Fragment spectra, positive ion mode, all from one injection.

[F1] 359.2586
strong (>30%): 341.2477 [C23H33O2+ (loss of H2O)]
medium (5-30%): 159.1170 [C12H15+] 171.1169 [C13H15+] 185.1326 [C14H17+] 199.1483 [C15H19+] 213.1278 [C15H17O+] 213.1635 [C16H21+] 231.1382 [C15H19O2+] 279.2108 [C21H27+ (loss of C2H8O3)] 281.2264 [C21H29+ (loss of C2H6O3)] 305.2268 [C23H29+ (loss of 3 H2O)] 323.2371 [C23H31O+ (loss of 2 H2O)] 359.2588 [precursor]
weak (<5%): 105.0704 [C8H9+] 107.0860 [C8H11+] 119.0859 [C9H11+] 145.1013 [C11H13+] 147.1170 [C11H15+]
Composition C23H35O3+; not identified further. Likely class: Steroids and steroid derivatives. Estimated probability 1.00. RT = 403 s

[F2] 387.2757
strong (>30%): 277.2165 [C18H29O2+] 295.2270 [C18H31O3+ (loss of C3H8O3)]
medium (5-30%): 81.0706 [C6H9+] 93.0705 [C7H9+] 95.0861 [C7H11+] 99.0810 [C6H11O+] 107.0860 [C8H11+] 109.1017 [C8H13+] 121.1015 [C9H13+] 133.1014 [C10H13+] 135.1170 [C10H15+] 141.1275 [C9H17O+] 151.1119 [C10H15O+] 163.1119 [C11H15O+] 165.1277 [C11H17O+] 259.2059 [C18H27O+] 351.2314 369.2394
Likely formula C21H38O6 ([M+H]+, ion C21H39O6+). Estimated probability 0.94. RT = 404 s

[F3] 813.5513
strong (>30%): 335.2370 [C24H31O+] 353.2476 [C24H33O2+] 371.2582 [C24H35O3+]
medium (5-30%): 209.1325 [C16H17+] 227.1431 [C16H19O+] 235.1482 [C18H19+] 245.1537 [C16H21O2+] 253.1587 [C18H21O+] 271.1693 [C18H23O2+] 285.1849 [C19H25O2+] 297.1848 [C20H25O2+] 317.2264 [C24H29+] 389.2686 [C24H37O4+]
weak (<5%): 225.1637 [C17H21+] 311.2006 [C21H27O2+]
Composition C48H77O10+; not identified further. Likely class: Steroids and steroid derivatives. Estimated probability 1.00. RT = 406 s.
Structure candidates for C24H38O5 [2M+H]+, most likely first: 3-alpha-7-beta-12-keto, CC(CCC(=O)O)C1CCC2C3C(O)CC4CC(O)CCC4(C)C3CC(=O)C12C: 30%; other: 70%

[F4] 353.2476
strong (>30%): 235.1483 [C18H19+] 253.1588 [C18H21O+] 271.1693 [C18H23O2+ (loss of C6H10)] 297.1850 [C20H25O2+ (loss of C4H8)] 317.2265 [C24H29+ (loss of 2 H2O)] 335.2370 [C24H31O+ (loss of H2O)] 353.2478 [precursor]
medium (5-30%): 95.0861 [C7H11+] 143.0857 [C11H11+] 145.1013 [C11H13+] 157.1013 [C12H13+] 169.1013 [C13H13+] 183.1170 [C14H15+] 209.1326 [C16H17+] 225.1639 [C17H21+] 227.1432 [C16H19O+] 245.1537 [C16H21O2+] 285.1851 [C19H25O2+ (loss of C5H8)]
Composition C24H33O2+; not identified further. Likely class: Steroids and steroid derivatives. Possibly formed in the source. Estimated probability 0.99. RT = 407 s

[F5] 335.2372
strong (>30%): 209.1326 [C16H17+] 227.1431 [C16H19O+] 317.2265 [C24H29+ (loss of H2O)] 335.2372 [precursor]
medium (5-30%): 85.0654 [C5H9O+] 95.0861 [C7H11+] 119.0858 [C9H11+] 157.1013 [C12H13+] 183.1170 [C14H15+] 199.1483 [C15H19+] 223.1482 [C17H19+] 225.1637 [C17H21+] 235.1482 [C18H19+] 253.1588 [C18H21O+ (loss of C6H10)] 261.1641 [C20H21+ (loss of C4H10O)] 263.1796 [C20H23+ (loss of C4H8O)] 279.1746 [C20H23O+ (loss of C4H8)] 291.2108 [C22H27+ (loss of C2H4O)]
Ion formula probably C24H31O+. Possibly formed in the source. Estimated probability 0.85. RT = 407 s

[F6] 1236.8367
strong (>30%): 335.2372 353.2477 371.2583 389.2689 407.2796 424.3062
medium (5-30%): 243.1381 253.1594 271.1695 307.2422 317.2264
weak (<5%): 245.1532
Unknown. RT = 408 s

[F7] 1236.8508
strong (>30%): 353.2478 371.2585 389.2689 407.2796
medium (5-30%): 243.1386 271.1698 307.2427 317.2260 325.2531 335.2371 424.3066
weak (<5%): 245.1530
No confident match or formula. RT = 409 s

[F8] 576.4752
strong (>30%): 576.4748 [precursor]
medium (5-30%): 114.0918 [C6H12NO+] 558.4644 [C34H60N3O3+ (loss of H2O)] 559.4480 [C34H59N2O4+ (loss of NH3)]
weak (<5%): 185.1655 [C10H21N2O+] 425.3436 428.3537 [C28H46NO2+] 443.3126 446.3635 [C28H48NO3+] 496.3669 540.4544 [C34H58N3O2+ (loss of 2 H2O)] 541.4376 [C34H57N2O3+ (loss of H2O + NH3)]
Likely formula C34H61N3O4 ([M+H]+, ion C34H62N3O4+). Likely class: Steroids and steroid derivatives. Estimated probability 0.94. RT = 419 s.
Structure candidates for C34H61N3O4 [M+H]+, most likely first: CC(=O)NCCCCNCCCCNC(=O)CCC(C)C1CCC2C3C(O)CC4CC(O)CCC4(C)C3CCC12C (in silico): 8%; CCC(=O)NCCCCNCCCNC(=O)CCC(C)C1CCC2C3C(O)CC4CC(O)CCC4(C)C3CCC12C (in silico): 5%; other: 87%

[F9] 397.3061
strong (>30%): 87.0924 [C4H11N2+] 332.2587 [C21H34NO2+ (loss of CH7NO2)] 361.2853 [C22H37N2O2+ (loss of 2 H2O)] 379.2958 [C22H39N2O3+ (loss of H2O)] 397.3065 [precursor]
medium (5-30%): 81.0706 [C6H9+] 88.0764 [C4H10NO+] 95.0861 [C7H11+] 135.0808 [C9H11O+] 151.0756 [C9H11O2+] 163.0756 [C10H11O2+] 175.1122 [C12H15O+] 209.1153 247.2062 [C17H27O+] 275.2009 335.2193 362.2694 [C22H36NO3+ (loss of H2O + NH3)] 379.2111
Ion formula probably C22H41N2O4+. Estimated probability 0.89. RT = 420 s

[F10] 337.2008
strong (>30%): 163.0755 [C10H11O2+] 301.1802 [C19H25O3+ (loss of 2 H2O)] 319.1909 [C19H27O4+ (loss of H2O)]
medium (5-30%): 95.0861 [C7H11+] 107.0861 [C8H11+] 135.0807 [C9H11O+] 139.1119 [C9H15O+] 151.0756 [C9H11O2+] 165.0912 [C10H13O2+] 177.0910 [C11H13O2+] 203.1068 [C13H15O2+] 207.1744 [C14H23O+] 283.1700 [C19H23O2+ (loss of 3 H2O)] 337.1983 [precursor]
weak (<5%): 81.0706 [C6H9+] 149.0963 [C10H13O+] 181.0859 [C10H13O3+] 273.1855 [C18H25O2+ (loss of CH2O2 + H2O)]
Likely formula C19H28O5 ([M+H]+, ion C19H29O5+). Estimated probability 0.97. RT = 424 s

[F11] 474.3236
strong (>30%): 438.3007 [C28H40NO3+ (loss of 2 H2O)] 456.3111 [C28H42NO4+ (loss of H2O)] 474.3221 [precursor]
medium (5-30%): 140.1072 [C8H14NO+] 420.2901 [C28H38NO2+ (loss of 3 H2O)]
weak (<5%): 311.2007 [C21H27O2+]
Composition C28H44NO5+; not identified further. Estimated probability 1.00. RT = 425 s

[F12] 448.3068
strong (>30%): 145.1013 [C11H13+] 152.0569 309.2578 [C23H33+] 337.2527 [C24H33O+] 348.2172 355.2633 [C24H35O2+ (loss of C2H7NO3)] 448.3088 [precursor]
medium (5-30%): 136.1122 147.1170 [C11H15+] 149.1327 [C11H17+] 159.1170 [C12H15+] 199.1483 [C15H19+] 319.2424 [C24H31+] 335.2372 353.2477 371.2584 373.2740 [C24H37O3+ (loss of C2H5NO2)] 430.2975 [C26H40NO4+ (loss of H2O)]
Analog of 12-Ketolithocholic acid (CC(CCC(=O)O)C1CCC2C3CCC4CC(O)CCC4(C)C3CC(=O)C12C); mass difference +57.0215, +C2H3NO. Formula C26H41NO5, [M+H]+. Treat the relationship as a lead only. RT = 425 s

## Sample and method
Sample origin: Mus musculus
Instrument: Q Exactive
Preparation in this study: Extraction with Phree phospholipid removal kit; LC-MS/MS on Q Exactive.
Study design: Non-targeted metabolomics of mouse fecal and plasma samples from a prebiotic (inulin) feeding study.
Extract: Phree phospholipid removal kit
Material: feces
Treatment: inulin prebiotic
Data set: Plasma and Fecal Samples
Repository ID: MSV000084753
